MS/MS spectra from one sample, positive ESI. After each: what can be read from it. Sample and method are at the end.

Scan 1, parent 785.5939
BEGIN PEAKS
221.1526 <33>
247.1705 <47>
339.2668 <66> (C24H35O+)
357.2785 <999> (C24H37O2+)
358.2827 <267>
359.2842 <39>
375.2894 <148> (C24H39O3+)
376.2925 <42>
785.5930 <95> (C48H81O8+ precursor)
END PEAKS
Ion formula C48H81O8+; adduct and structure open. (p = 1.00). Retention 323 s.

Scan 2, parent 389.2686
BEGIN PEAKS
145.1013 <80> (C11H13+)
147.1165 <147> (C11H15+)
161.1326 <52> (C12H17+)
199.1478 <71> (C15H19+)
213.1624 <60> (C16H21+)
307.2438 <37>
325.2514 <404> (C23H33O+ (CH2O2 + H2O lost))
326.2550 <77>
335.2370 <77> (C24H31O+ (3 H2O lost))
353.2458 <182> (C24H33O2+ (2 H2O lost))
354.2494 <49>
371.2581 <999> (C24H35O3+ (H2O lost))
372.2625 <222>
389.2687 <81> (C24H37O4+ precursor)
END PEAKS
Ion formula C24H37O4+; adduct and structure open. Likely class: Steroids and steroid derivatives. (p = 1.00). Retention 308 s.

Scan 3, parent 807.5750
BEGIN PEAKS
357.2795 <43> (C24H37O2+)
358.2841 <37>
413.2678 <118> (C26H37O4+)
414.2673 <34>
415.2820 <999>
416.2858 <179>
417.2913 <40>
433.2894 <77>
807.5721 <89> (C48H80NaO8+ precursor)
END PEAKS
Ion formula C48H80NaO8+; adduct and structure open. (p = 1.00). Retention 323 s.

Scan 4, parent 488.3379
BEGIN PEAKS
147.0818 <37>
161.1304 <80>
271.2047 <159> (C19H27O+)
272.2026 <44>
381.2804 <91>
410.3056 <103> (C27H40NO2+ (C2H6O3 lost))
411.3096 <45>
428.3160 <419> (C27H42NO3+ (C2H4O2 lost))
429.3210 <137>
470.3277 <83> (C29H44NO4+ (H2O lost))
485.2071 <73>
486.2054 <66>
486.3210 <59>
488.3383 <999> (C29H46NO5+ precursor)
END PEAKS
C29H46NO5+; most likely C29H45NO5 as [M+H]+. No structure assigned. (p = 0.92). Retention 267 s.

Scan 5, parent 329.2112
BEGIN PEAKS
121.0644 <999> (C8H9O+)
135.0814 <115>
135.1138 <131>
147.0809 <97> (C10H11O+)
171.0770 <110>
223.1103 <101>
267.1770 <152>
268.0987 <242>
269.1857 <324>
283.2076 <101>
284.0945 <310>
293.1880 <200> (C21H25O+ (2 H2O lost))
311.2006 <409> (C21H27O2+ (H2O lost))
329.2113 <661> (C21H29O3+ precursor)
END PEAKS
Ion formula C21H29O3+; adduct and structure open. Likely class: Steroids and steroid derivatives. (p = 1.00). Retention 273 s.
Possible structures (probability): 21-Deoxycortisol, CC(=O)C1(O)CCC2C3CCC4=CC(=O)CCC4(C)C3C(O)CC21C as [M+H-H2O]+ (20%); CC(=O)OC1CCC2C3CCC4=CC(=O)C=CC4(C)C3CCC12C as [M+H]+ (9%); CC12C=CC(=O)C=C1CCC1C2CCC2(C)C1CCC21OCCO1 as [M+H]+ (9%); not listed (62%)

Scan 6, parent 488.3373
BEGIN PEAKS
121.0636 <46> (C8H9O+)
161.1326 <193> (C12H17+)
271.2060 <377> (C19H27O+)
381.2800 <75>
382.2831 <46>
410.3043 <152> (C27H40NO2+ (C2H6O3 lost))
411.3058 <75>
428.3150 <476> (C27H42NO3+ (C2H4O2 lost))
429.3240 <173> (C27H43NO3+•)
470.3312 <102>
485.2050 <131>
486.2063 <59>
486.3123 <47>
488.3382 <999> (C29H46NO5+ precursor)
END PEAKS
C29H46NO5+; most likely C29H45NO5 as [M+H]+. No structure assigned. Likely class: Steroids and steroid derivatives. (p = 0.92). Retention 267 s.

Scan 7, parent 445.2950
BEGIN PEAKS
131.0849 <87> (C10H11+)
147.0822 <236>
148.0841 <114>
171.0824 <133>
173.0965 <542> (C12H13O+)
179.0758 <93>
223.1698 <107> (C14H23O2+)
225.1202 <106>
235.1689 <116> (C15H23O2+)
249.1838 <261> (C16H25O2+)
267.1737 <115> (C19H23O+)
391.2645 <96>
409.2711 <999> (C27H37O3+ (2 H2O lost))
410.2767 <288>
END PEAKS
C27H41O5+; most likely C27H40O5 as [M+H]+. No structure assigned. Likely class: Steroids and steroid derivatives. (p = 0.92). Retention 293 s.

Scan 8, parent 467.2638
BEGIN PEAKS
155.0865 <366>
157.1006 <657> (C12H13+)
183.1169 <640> (C14H15+)
199.1473 <326> (C15H19+)
203.1058 <714> (C13H15O2+)
209.1335 <620>
233.1321 <309> (C18H17+)
245.1525 <999> (C16H21O2+)
251.1416 <868> (C18H19O+)
269.1529 <887>
273.1455 <505>
315.1579 <499>
439.2127 <301>
465.1982 <322>
END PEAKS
C25H39O8+; most likely C25H38O8 as [M+H]+. No structure assigned. (p = 0.93). Retention 259 s.

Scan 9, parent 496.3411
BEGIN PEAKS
124.9960 <90>
137.1316 <80> (C10H17+)
166.0993 <65>
173.0173 <77>
175.1509 <66>
184.0737 <999> (C5H15NO4P+)
193.0855 <62> (C11H13O3+)
313.2673 <89>
325.2723 <106> (C20H37O3+)
327.2916 <269> (C23H37N+•)
446.7797 <179>
480.3512 <80>
494.3219 <128>
496.3473 <298>
END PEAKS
Ion formula C24H51NO7P+; adduct and structure open. Likely class: Glycerophospholipids. (p = 0.94). Retention 345 s.

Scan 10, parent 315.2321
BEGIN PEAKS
95.0841 <165>
109.1007 <54> (C8H13+)
121.0642 <999> (C8H9O+)
122.0699 <54>
135.0800 <145> (C9H11O+)
137.1305 <66>
147.0822 <87>
149.1322 <91> (C11H17+)
163.1479 <398> (C12H19+)
173.0944 <98>
175.1124 <60>
175.1482 <81> (C13H19+)
297.2190 <354>
315.2335 <275> (C21H31O2+ precursor)
END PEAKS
C21H31O2+; most likely C21H30O2 as [M+H]+. No structure assigned. Likely class: Steroids and steroid derivatives. (p = 0.97). Retention 292 s.
Possible structures for C21H30O2 [M+H]+ (probability): CC(O)C1CCC2C3CCC4=CC(=O)C=CC4(C)C3CCC12C (in silico) (11%); CCC1(O)CCC2C3CCC4=CC(=O)C=CC4(C)C3CCC21C (6%); not listed (83%)

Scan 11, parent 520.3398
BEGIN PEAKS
86.0952 <25>
104.1063 <209> (C5H14NO+)
124.9995 <72> (C2H6O4P+)
184.0729 <598> (C5H15NO4P+)
185.0760 <40>
199.1678 <19>
258.1096 <22>
502.3315 <41>
517.2964 <106>
518.3002 <34>
520.3388 <999> (C26H51NO7P+ precursor)
END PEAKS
Level 3: LPC 18:2 | C26H50NO7P | [M+H]+. The chain is known only by its carbons and double bonds. Retention 339 s.

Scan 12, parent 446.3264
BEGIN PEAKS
128.0698 <48> (C6H10NO2+)
161.1323 <89> (C12H17+)
179.0838 <79>
180.0818 <61>
195.1501 <51>
207.0908 <454>
208.0941 <78>
211.1455 <59>
223.0866 <48>
271.2057 <101> (C19H27O+)
428.3158 <999> (C27H42NO3+ (H2O lost))
429.3175 <290>
430.3274 <89>
446.3262 <239> (C27H44NO4+ precursor)
END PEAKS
Ion formula C27H44NO4+; adduct and structure open. Likely class: Steroids and steroid derivatives. (p = 0.97). Retention 239 s.

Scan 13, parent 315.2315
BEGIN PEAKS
95.0842 <140>
121.0647 <999> (C8H9O+)
121.0993 <95>
122.0669 <90>
135.0800 <176> (C9H11O+)
137.1313 <131> (C10H17+)
147.0803 <121> (C10H11O+)
161.0957 <70> (C11H13O+)
163.1470 <507> (C12H19+)
173.0943 <89>
271.2052 <94> (C19H27O+ (C2H4O lost))
297.2215 <341> (C21H29O+ (H2O lost))
313.1638 <81>
315.2304 <348> (C21H31O2+ precursor)
END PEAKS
C21H31O2+; most likely C21H30O2 as [M+H]+. No structure assigned. Likely class: Steroids and steroid derivatives. (p = 0.98). Retention 291 s.
Possible structures for C21H30O2 [M+H]+ (probability): CC(O)C1CCC2C3CCC4=CC(=O)C=CC4(C)C3CCC12C (in silico) (11%); CCC1(O)CCC2C3CCC4=CC(=O)C=CC4(C)C3CCC21C (6%); not listed (83%)

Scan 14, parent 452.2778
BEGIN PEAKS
83.0471 <35>
85.1018 <55> (C6H13+)
121.1023 <35>
216.0621 <83> (C5H15NO6P+)
219.2104 <38>
280.2641 <46> (C18H34NO+)
282.2838 <50>
311.2572 <999> (C19H35O3+)
312.2593 <170>
391.2259 <110>
415.2847 <43>
434.2686 <218>
436.2754 <40>
452.2775 <456> (C21H43NO7P+ precursor)
END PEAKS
Lipid: LPE 16:1 (C21H42NO7P, [M+H]+). Retention 327 s.

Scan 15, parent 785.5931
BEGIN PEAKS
195.1384 <39>
215.1785 <39>
221.1539 <33>
247.1680 <34>
339.2656 <53>
357.2790 <999> (C24H37O2+)
358.2821 <270>
359.2860 <34>
375.2878 <153> (C24H39O3+)
376.2966 <39>
767.5825 <36>
785.5911 <120> (C48H81O8+ precursor)
END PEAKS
Ion formula C48H81O8+; adduct and structure open. Likely class: Steroids and steroid derivatives. (p = 1.00). Retention 322 s.

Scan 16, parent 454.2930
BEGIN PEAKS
216.0623 <51> (C5H15NO6P+)
282.2785 <91> (C18H36NO+)
313.2736 <999> (C19H37O3+)
314.2768 <234>
393.2406 <88> (C19H38O6P+ (C2H7NO lost))
436.2825 <200> (C21H43NO6P+ (H2O lost))
437.2836 <49>
454.2929 <505> (C21H45NO7P+ precursor)
END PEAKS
[M+H]+ of LPE 16:0, C21H44NO7P (rule-based lipid annotation). Retention 346 s.

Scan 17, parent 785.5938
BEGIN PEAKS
215.1786 <49> (C16H23+)
247.1681 <35>
339.2705 <40>
340.2688 <35>
357.2788 <999> (C24H37O2+)
358.2816 <232>
375.2884 <177> (C24H39O3+)
376.2937 <35>
785.5937 <108> (C48H81O8+ precursor)
END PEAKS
Ion formula C48H81O8+; adduct and structure open. Likely class: Steroids and steroid derivatives. (p = 1.00). Retention 321 s.

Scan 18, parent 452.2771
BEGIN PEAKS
133.0993 <56>
135.1170 <100> (C10H15+)
191.1059 <64> (C12H15O2+)
192.0851 <65>
219.2099 <61> (C16H27+)
237.2202 <67> (C16H29O+)
309.2399 <67>
311.2595 <999>
312.2627 <342>
357.2716 <56>
391.2196 <111>
434.2614 <128>
450.3407 <57>
452.2745 <553> (C21H43NO7P+ precursor)
END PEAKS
Fragments are those of a lysophosphatidylethanolamine. Mass fits LPE 16:1, C21H42NO7P, as [M+H]+. The chain is known only by its carbons and double bonds. Retention 324 s.

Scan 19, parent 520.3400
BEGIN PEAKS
86.0958 <36> (C5H12N+)
104.1069 <203> (C5H14NO+)
124.9993 <30> (C2H6O4P+)
184.0732 <568> (C5H15NO4P+)
185.0759 <35>
258.1087 <22>
502.3300 <44> (C26H49NO6P+ (H2O lost))
517.2974 <80>
518.3101 <28>
520.3388 <999> (C26H51NO7P+ precursor)
END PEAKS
lysophosphatidylcholine; LPC 18:2; C26H50NO7P; [M+H]+. The chain is known only by its carbons and double bonds. Retention 340 s.

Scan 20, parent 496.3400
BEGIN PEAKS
87.0594 <43>
104.1071 <46> (C5H14NO+)
184.0737 <999> (C5H15NO4P+)
185.0729 <70>
187.1501 <46>
199.1699 <43>
325.2754 <87>
327.2863 <239>
388.3280 <47>
446.2812 <94>
459.3542 <56>
463.3382 <51>
494.3193 <51>
496.3406 <245> (C24H51NO7P+ precursor)
END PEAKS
Fragments are those of a lysophosphatidylcholine. Mass fits LPC 16:0, C24H50NO7P, as [M+H]+. Retention 343 s.

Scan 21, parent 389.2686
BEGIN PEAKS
145.1010 <90> (C11H13+)
147.1163 <104> (C11H15+)
159.1157 <37>
199.1469 <36>
213.1642 <60> (C16H21+)
307.2423 <36>
325.2522 <392> (C23H33O+ (CH2O2 + H2O lost))
326.2571 <81>
335.2355 <58> (C24H31O+ (3 H2O lost))
353.2471 <184> (C24H33O2+ (2 H2O lost))
354.2495 <43>
371.2573 <999> (C24H35O3+ (H2O lost))
372.2621 <208>
389.2699 <69> (C24H37O4+ precursor)
END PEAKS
Ion formula C24H37O4+; adduct and structure open. Likely class: Steroids and steroid derivatives. (p = 1.00). Retention 307 s.

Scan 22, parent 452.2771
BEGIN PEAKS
89.0607 <47>
155.0140 <44>
280.2657 <141>
281.2673 <67>
311.2184 <66>
311.2578 <999> (C19H35O3+)
312.2615 <127>
313.2627 <65>
357.2773 <54>
382.3090 <36>
434.2655 <79> (C21H41NO6P+ (H2O lost))
435.2633 <37>
450.2487 <70>
452.2758 <394> (C21H43NO7P+ precursor)
END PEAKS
Fragments are those of a lysophosphatidylethanolamine. Mass fits LPE 16:1, C21H42NO7P, as [M+H]+. Retention 325 s.

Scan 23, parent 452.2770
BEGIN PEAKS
83.0854 <131> (C6H11+)
128.1364 <82>
192.0796 <125> (C14H10N+)
230.1587 <80>
311.2580 <999> (C19H35O3+)
312.2617 <217>
315.2345 <80>
338.0709 <86>
344.1563 <219>
354.2474 <82>
357.2799 <113>
395.2895 <90>
433.3192 <100>
450.3305 <107>
END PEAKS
LPE 16:1, C21H42NO7P, [M+H]+; lysophosphatidylethanolamine by its class-specific fragments. Double-bond position and branching are not determined. Retention 320 s.

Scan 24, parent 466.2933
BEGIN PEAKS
95.0837 <44>
98.9841 <42> (H4O4P+)
199.1700 <46>
216.0601 <50>
251.2374 <32>
294.2815 <90>
313.2740 <46> (C19H37O3+)
325.2733 <999> (C20H37O3+)
326.2751 <147>
405.2451 <62>
448.2812 <155> (C22H43NO6P+ (H2O lost))
466.2951 <309> (C22H45NO7P+ precursor)
END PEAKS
Level 3: LPE 17:1 | C22H44NO7P | [M+H]+. Double-bond position and branching are not determined. Retention 342 s.

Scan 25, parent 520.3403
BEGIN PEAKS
86.0967 <19>
104.1070 <160> (C5H14NO+)
105.1104 <21>
124.9994 <50> (C2H6O4P+)
184.0733 <581> (C5H15NO4P+)
185.0755 <35>
199.1693 <54> (C12H23O2+)
502.3318 <54>
517.2965 <198>
518.2999 <102>
520.3392 <999> (C26H51NO7P+ precursor)
END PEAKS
Fragments are those of a lysophosphatidylcholine. Mass fits LPC 18:2, C26H50NO7P, as [M+H]+. The chain is known only by its carbons and double bonds. Retention 338 s.

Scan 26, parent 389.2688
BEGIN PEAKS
145.1016 <114> (C11H13+)
147.1158 <133> (C11H15+)
159.1165 <70> (C12H15+)
307.2409 <61> (C23H31+ (CH6O4 lost))
309.2587 <111>
325.2520 <448> (C23H33O+ (CH2O2 + H2O lost))
326.2579 <98>
335.2381 <94>
353.2470 <168> (C24H33O2+ (2 H2O lost))
355.2621 <124>
371.2575 <999> (C24H35O3+ (H2O lost))
372.2616 <197>
373.2718 <143>
389.2668 <100> (C24H37O4+ precursor)
END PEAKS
Ion formula C24H37O4+; adduct and structure open. Likely class: Steroids and steroid derivatives. (p = 1.00). Retention 306 s.

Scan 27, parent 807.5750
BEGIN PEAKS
357.2798 <79>
358.2876 <66>
413.2643 <70> (C24H38NaO4+)
415.2821 <999>
416.2868 <292>
417.2949 <75> (C24H42NaO4+)
433.2952 <124> (C26H41O5+)
807.5731 <125> (C48H80NaO8+ precursor)
END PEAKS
Ion formula C48H80NaO8+; adduct and structure open. Likely class: Steroids and steroid derivatives. (p = 1.00). Retention 322 s.

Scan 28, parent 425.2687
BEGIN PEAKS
121.0629 <163>
173.0957 <568> (C12H13O+)
207.0887 <236>
209.0944 <155>
253.1619 <186>
265.1584 <171> (C19H21O+)
291.1730 <230> (C21H23O+)
361.2515 <165> (C26H33O+ (CH2O2 + H2O lost))
379.2628 <303> (C26H35O2+ (CH2O2 lost))
407.2590 <999> (C27H35O3+ (H2O lost))
408.2633 <261>
409.2689 <180>
423.2549 <182>
425.2726 <397> (C27H37O4+ precursor)
END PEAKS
Ion formula C27H37O4+; adduct and structure open. (p = 0.94). Retention 282 s.

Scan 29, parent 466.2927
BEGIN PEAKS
81.0694 <52> (C6H9+)
142.0296 <32>
155.0116 <54>
216.0636 <41> (C5H15NO6P+)
294.2784 <76> (C19H36NO+)
295.2845 <30>
325.2730 <999> (C20H37O3+)
326.2779 <249>
405.2366 <65>
448.2839 <153>
466.2925 <496> (C22H45NO7P+ precursor)
END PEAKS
Lipid: LPE 17:1 (C22H44NO7P, [M+H]+). Retention 342 s.

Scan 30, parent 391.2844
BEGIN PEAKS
145.1009 <130> (C11H13+)
199.1480 <89> (C15H19+)
201.1642 <69> (C15H21+)
213.1657 <54>
215.1800 <62>
309.2576 <616> (C23H33+ (CH6O4 lost))
310.2597 <98>
327.2655 <65>
337.2533 <154> (C24H33O+ (3 H2O lost))
355.2622 <714> (C24H35O2+ (2 H2O lost))
356.2679 <139>
373.2734 <999> (C24H37O3+ (H2O lost))
374.2787 <184>
391.2839 <159> (C24H39O4+ precursor)
END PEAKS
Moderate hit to 12-Ketolithocholic acid, C1C(=O)C2(C)C(C(C)CCC(=O)O)CCC2C2CCC3CC(O)CCC3(C)C12; C24H38O4 as [M+H]+. The formula is firmer than the structure. Retention 304 s.

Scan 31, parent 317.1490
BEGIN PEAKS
197.0815 <77>
201.0968 <77>
229.1336 <999> (C14H17N2O+ (C3H4O3 lost))
230.1385 <101>
243.1490 <91> (C15H19N2O+ (C2H2O3 lost))
257.1286 <475> (C15H17N2O2+ (C2H4O2 lost))
258.1323 <98>
271.1441 <339> (C16H19N2O2+ (CH2O2 lost))
289.1547 <756> (C16H21N2O3+ (CO lost))
290.1585 <141>
299.1373 <531> (C17H19N2O3+ (H2O lost))
300.1407 <86>
315.1767 <84>
317.1494 <756> (C17H21N2O4+ precursor)
END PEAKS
Ion formula C17H21N2O4+; adduct and structure open. Likely class: Tetrapyrroles and derivatives. (p = 1.00). Retention 241 s.

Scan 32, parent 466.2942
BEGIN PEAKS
155.0087 <138>
199.1695 <192> (C12H23O2+)
206.1301 <54>
217.1546 <48>
274.1905 <56>
294.2759 <75>
313.2748 <67>
325.2722 <999> (C20H37O3+)
326.2784 <236>
405.2421 <90>
424.2735 <54>
446.3275 <62>
448.2813 <57> (C22H43NO6P+ (H2O lost))
449.3006 <85>
END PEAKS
Fragments are those of a lysophosphatidylethanolamine. Mass fits LPE 17:1, C22H44NO7P, as [M+H]+. Double-bond position and branching are not determined. Retention 341 s.

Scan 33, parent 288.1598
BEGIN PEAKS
84.0804 <20> (C5H10N+)
86.0965 <234> (C5H12N+)
112.0746 <96> (C6H10NO+)
115.0541 <35> (C9H7+)
131.0489 <232> (C9H7O+)
135.0432 <139> (C8H7O2+)
143.0472 <69>
161.0587 <186> (C10H9O2+)
171.0440 <88> (C11H7O2+)
173.0595 <23> (C11H9O2+)
201.0545 <263> (C12H9O3+ (C5H13N lost))
202.0588 <102>
286.1435 <111>
288.1585 <999> (C17H22NO3+ precursor)
END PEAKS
C17H22NO3+; most likely C17H21NO3 as [M+H]+. No structure assigned. Likely class: Benzodioxoles. (p = 0.98). Retention 296 s.
Possible structures for C17H21NO3 [M+H]+ (probability): 5-(1,3-benzodioxol-5-yl)-1-piperidin-1-ylpent-4-en-1-one, O=C(CCC=Cc1ccc2c(c1)OCO2)N1CCCCC1 (in silico) (15%); not listed (85%)

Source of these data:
Source: Homo sapiens
Acquired on: maXis
Study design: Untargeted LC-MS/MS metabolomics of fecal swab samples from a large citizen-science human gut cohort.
Clinical group: healthy
Material: feces
Extract: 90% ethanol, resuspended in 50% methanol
Data set: AmericanGut3K dataset
